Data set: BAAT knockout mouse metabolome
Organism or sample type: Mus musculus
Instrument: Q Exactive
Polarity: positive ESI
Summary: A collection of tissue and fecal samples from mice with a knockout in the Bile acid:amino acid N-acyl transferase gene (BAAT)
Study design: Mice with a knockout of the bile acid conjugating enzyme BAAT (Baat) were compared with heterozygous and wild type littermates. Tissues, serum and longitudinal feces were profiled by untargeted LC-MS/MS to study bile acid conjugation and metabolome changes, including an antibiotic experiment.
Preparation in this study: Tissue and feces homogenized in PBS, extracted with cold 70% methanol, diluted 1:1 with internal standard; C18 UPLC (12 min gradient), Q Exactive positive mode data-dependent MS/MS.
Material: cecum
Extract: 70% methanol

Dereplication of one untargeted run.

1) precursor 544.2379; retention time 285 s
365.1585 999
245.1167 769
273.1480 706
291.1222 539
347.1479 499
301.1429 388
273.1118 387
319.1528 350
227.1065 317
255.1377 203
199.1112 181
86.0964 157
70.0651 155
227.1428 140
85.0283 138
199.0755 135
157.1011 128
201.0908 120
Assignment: C25H38NO12+; most likely C25H34O12 as [M+NH4]+. No structure assigned. Estimated probability 0.98.
Ranked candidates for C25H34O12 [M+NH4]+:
- 0.10 C=C1CC23CC1(OC1OC(CO)C(O)C(O)C1O)CCC2C12CC(O)C(O)C(C)(C(=O)O1)C2C3C(=O)O
- 0.04 Phaseolus epsilon, C=C1CC23CC1(O)CCC2C12CC(OC4OC(CO)C(O)C(O)C4O)C(O)C(C)(C(=O)O1)C2C3C(=O)O
- 0.86 not listed

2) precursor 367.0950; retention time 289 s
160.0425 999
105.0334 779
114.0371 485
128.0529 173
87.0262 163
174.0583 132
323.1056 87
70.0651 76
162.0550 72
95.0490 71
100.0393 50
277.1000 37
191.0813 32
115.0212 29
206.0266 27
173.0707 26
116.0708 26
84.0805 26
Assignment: Fragments: 160.0425 C6H10NO2S+, 105.0334 C7H5O+. C16H19N2O6S+; most likely C16H18N2O6S as [M+H]+. No structure assigned. Estimated probability 0.99.
Ranked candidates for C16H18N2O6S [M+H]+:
- 0.15 CC1(C)SC(C(NC(=O)C(=O)c2ccccc2)C(=O)O)NC1C(=O)O (in silico)
- 0.05 CC1(C)SC(C(=O)C(NC(=O)c2ccccc2)C(=O)O)NC1C(=O)O (in silico)
- 0.80 not listed

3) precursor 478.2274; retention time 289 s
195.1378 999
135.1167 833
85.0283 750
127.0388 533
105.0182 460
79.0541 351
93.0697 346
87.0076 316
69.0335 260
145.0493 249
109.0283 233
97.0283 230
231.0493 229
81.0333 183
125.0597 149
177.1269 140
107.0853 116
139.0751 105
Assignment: Main product ions: 195.1378 C12H19O2+, 135.1167 C10H15+, 127.0388 C6H7O3+, 105.0182 C3H5O4+, 85.0283 C4H5O2+, 79.0541 C6H7+. C21H36NO11+; most likely C21H32O11 as [M+NH4]+. No structure assigned. Estimated probability 0.99.
Ranked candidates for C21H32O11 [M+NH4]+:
- 0.12 CCC=CCC1C(CC(=O)O)CCC1OC1OC(COC(=O)CC(=O)O)C(O)C(O)C1O (in silico)
- 0.88 not listed

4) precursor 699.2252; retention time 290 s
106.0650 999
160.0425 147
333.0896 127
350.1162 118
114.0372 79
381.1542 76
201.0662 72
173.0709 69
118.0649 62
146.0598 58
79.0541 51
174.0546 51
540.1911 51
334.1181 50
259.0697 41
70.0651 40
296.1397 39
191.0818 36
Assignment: Ion formula C32H39N6O8S2+; adduct and structure open. Estimated probability 1.00.
Ranked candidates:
- 0.30 CC1(C)SC(C(NC(=O)C(N)c2ccccc2)C(=O)NC(C(=O)NC2C(=O)N3C2SC(C)(C)C3C(=O)O)c2ccccc2)NC1C(=O)O as [M+H]+
- 0.28 Ampicillin, CC1(C)SC2C(NC(=O)C(N)c3ccccc3)C(=O)N2C1C(=O)O as [2M+H]+
- 0.42 not listed

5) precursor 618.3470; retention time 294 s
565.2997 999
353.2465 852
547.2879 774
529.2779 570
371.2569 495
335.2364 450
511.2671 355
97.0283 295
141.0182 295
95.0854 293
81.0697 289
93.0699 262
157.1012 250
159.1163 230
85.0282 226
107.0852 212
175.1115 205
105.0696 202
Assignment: C30H52NO12+; most likely C30H48O12 as [M+NH4]+. No structure assigned. Likely class: Steroids and steroid derivatives. Estimated probability 0.96.

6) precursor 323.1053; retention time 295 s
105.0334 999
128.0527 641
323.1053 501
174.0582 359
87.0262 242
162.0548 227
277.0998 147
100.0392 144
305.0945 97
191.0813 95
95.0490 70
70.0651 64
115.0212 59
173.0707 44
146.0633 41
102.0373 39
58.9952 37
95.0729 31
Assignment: Main product ions: 277.0998 C14H17N2O2S+, 174.0582 C7H12NO2S+, 162.0548 C9H8NO2+, 128.0527 C6H10NS+, 105.0334 C7H5O+, 87.0262 C4H7S+. C15H19N2O4S+; most likely C15H18N2O4S as [M+H]+. No structure assigned. Estimated probability 0.98.
Ranked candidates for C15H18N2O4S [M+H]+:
- 0.22 CC1(C)SC(CNC(=O)C(=O)c2ccccc2)NC1C(=O)O (in silico)
- 0.78 not listed

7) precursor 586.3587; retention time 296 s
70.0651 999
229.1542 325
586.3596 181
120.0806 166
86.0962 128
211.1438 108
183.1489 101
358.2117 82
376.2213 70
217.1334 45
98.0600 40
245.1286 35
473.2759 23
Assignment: Fragment formulas: 229.1542 C11H21N2O3+, 211.1438 C11H19N2O2+, 183.1489 C10H19N2O+, 120.0806 C8H10N+, 86.0962 C5H12N+, 70.0651 C4H8N+. C31H48N5O6+; most likely C31H47N5O6 as [M+H]+. No structure assigned. Likely class: Polypeptides. Estimated probability 0.99.

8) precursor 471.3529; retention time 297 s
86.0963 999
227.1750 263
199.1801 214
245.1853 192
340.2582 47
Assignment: C24H47N4O5+; most likely C24H46N4O5 as [M+H]+. No structure assigned. Estimated probability 0.99.

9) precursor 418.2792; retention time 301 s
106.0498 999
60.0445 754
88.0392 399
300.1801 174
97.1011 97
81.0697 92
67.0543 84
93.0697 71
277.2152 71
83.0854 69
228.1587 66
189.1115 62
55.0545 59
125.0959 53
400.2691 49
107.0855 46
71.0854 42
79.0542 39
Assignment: C21H40NO7+; most likely C21H39NO7 as [M+H]+. No structure assigned. Estimated probability 0.98.

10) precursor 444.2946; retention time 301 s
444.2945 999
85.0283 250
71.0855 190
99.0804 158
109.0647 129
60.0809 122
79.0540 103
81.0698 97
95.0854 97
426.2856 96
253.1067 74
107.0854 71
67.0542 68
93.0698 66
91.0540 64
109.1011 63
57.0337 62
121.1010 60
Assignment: Best ion formula, uncertain: C23H42NO7+. Likely class: Fatty Acyls. Estimated probability 0.81.

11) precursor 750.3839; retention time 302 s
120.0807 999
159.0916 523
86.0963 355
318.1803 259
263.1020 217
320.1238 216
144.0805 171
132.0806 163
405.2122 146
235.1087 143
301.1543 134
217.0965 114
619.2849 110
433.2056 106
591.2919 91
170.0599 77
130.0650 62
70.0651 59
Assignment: C38H52N7O9+; most likely C38H51N7O9 as [M+H]+. No structure assigned. Likely class: Polypeptides. Estimated probability 0.94.

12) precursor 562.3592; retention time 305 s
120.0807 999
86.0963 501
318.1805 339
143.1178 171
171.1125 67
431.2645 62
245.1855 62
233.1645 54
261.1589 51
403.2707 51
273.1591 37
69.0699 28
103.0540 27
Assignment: Fragment formulas: 318.1805 C17H24N3O3+, 143.1178 C7H15N2O+, 120.0807 C8H10N+, 86.0963 C5H12N+. C29H48N5O6+; most likely C29H47N5O6 as [M+H]+. No structure assigned. Estimated probability 0.99.

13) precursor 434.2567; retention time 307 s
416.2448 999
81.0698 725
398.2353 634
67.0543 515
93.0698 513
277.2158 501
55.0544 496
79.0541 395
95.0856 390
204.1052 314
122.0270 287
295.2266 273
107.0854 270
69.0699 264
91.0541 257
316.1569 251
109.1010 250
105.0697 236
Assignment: C21H40NO6S+; most likely C21H39NO6S as [M+H]+. No structure assigned. Estimated probability 0.93.

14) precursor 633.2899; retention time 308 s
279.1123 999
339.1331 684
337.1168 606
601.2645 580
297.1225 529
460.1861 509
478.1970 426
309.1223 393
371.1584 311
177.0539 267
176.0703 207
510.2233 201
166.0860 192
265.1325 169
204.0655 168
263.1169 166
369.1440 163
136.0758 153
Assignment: C34H41N4O8+; most likely C34H40N4O8 as [M+H]+. No structure assigned. Likely class: Tetrapyrroles and derivatives. Estimated probability 0.94.
Ranked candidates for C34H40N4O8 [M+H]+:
- 0.45 C=CC1=C(C)C(Cc2[nH]c(C3c4[nH]c(CC5NC(=O)C(C)=C5CCO)c(C)c4C(=O)C3C(=O)OC)c(CCC(=O)O)c2C)NC1=O
- 0.03 COC(=O)C1C(=O)c2c([nH]c(Cc3[nH]c(C=O)c(C)c3CCO)c2C)C1c1[nH]c(CC2NC(=O)C(C)=C2C)c(C)c1CCC(=O)O (in silico)
- 0.52 not listed

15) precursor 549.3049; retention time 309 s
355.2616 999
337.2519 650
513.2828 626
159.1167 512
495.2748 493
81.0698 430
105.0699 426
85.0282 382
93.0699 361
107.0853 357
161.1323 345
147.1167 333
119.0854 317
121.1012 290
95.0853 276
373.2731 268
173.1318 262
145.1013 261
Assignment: Ion formula C30H45O9+; adduct and structure open. Likely class: Steroids and steroid derivatives. Estimated probability 0.99.

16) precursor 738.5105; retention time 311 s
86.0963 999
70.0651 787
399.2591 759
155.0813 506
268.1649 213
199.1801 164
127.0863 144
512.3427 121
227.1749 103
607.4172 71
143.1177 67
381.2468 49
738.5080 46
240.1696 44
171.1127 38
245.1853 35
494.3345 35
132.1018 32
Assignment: C37H68N7O8+; most likely C37H67N7O8 as [M+H]+. No structure assigned. Likely class: Carboxylic acids and derivatives. Estimated probability 0.99.

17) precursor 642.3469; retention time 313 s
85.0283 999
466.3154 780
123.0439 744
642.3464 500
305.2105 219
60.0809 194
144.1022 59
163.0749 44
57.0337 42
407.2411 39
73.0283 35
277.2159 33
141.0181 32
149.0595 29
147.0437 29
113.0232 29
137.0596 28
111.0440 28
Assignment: C32H52NO12+; most likely C32H51NO12 as [M+H]+. No structure assigned. Likely class: Fatty Acyls. Estimated probability 0.96.
Ranked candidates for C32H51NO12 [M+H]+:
- 0.20 C[N+](C)(C)CC(CC(=O)[O-])OC(=O)CCCCCCCCCCCCc1cc(O)cc(OC2OC(C(=O)O)C(O)C(O)C2O)c1 (in silico)
- 0.80 not listed

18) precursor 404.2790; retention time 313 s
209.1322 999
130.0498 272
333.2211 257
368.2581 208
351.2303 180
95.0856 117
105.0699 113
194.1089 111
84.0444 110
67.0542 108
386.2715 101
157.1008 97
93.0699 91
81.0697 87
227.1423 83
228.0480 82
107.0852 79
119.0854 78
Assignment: Ion formula C24H38NO4+; adduct and structure open. Estimated probability 0.99.

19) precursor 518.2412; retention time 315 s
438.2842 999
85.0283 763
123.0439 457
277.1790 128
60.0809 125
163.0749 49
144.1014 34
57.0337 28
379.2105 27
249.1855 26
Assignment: C24H40NO9S+; most likely C24H39NO9S as [M+H]+. No structure assigned. Likely class: Fatty Acyls. Estimated probability 0.92.
Ranked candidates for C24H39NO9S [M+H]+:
- 0.16 C[N+](C)(C)CC(CC(=O)[O-])OC(=O)CCCCCCCCCCc1cc(O)cc(OS(=O)(=O)O)c1 (in silico)
- 0.84 not listed

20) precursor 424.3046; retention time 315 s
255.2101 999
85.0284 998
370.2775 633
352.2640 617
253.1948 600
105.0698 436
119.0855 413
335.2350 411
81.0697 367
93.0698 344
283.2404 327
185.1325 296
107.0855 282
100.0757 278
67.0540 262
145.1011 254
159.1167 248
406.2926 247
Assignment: Assigned ions: 352.2640 C24H34NO+, 85.0284 C4H5O2+. Lipid: CAR 17:3;O (C24H41NO5, [M+H]+).
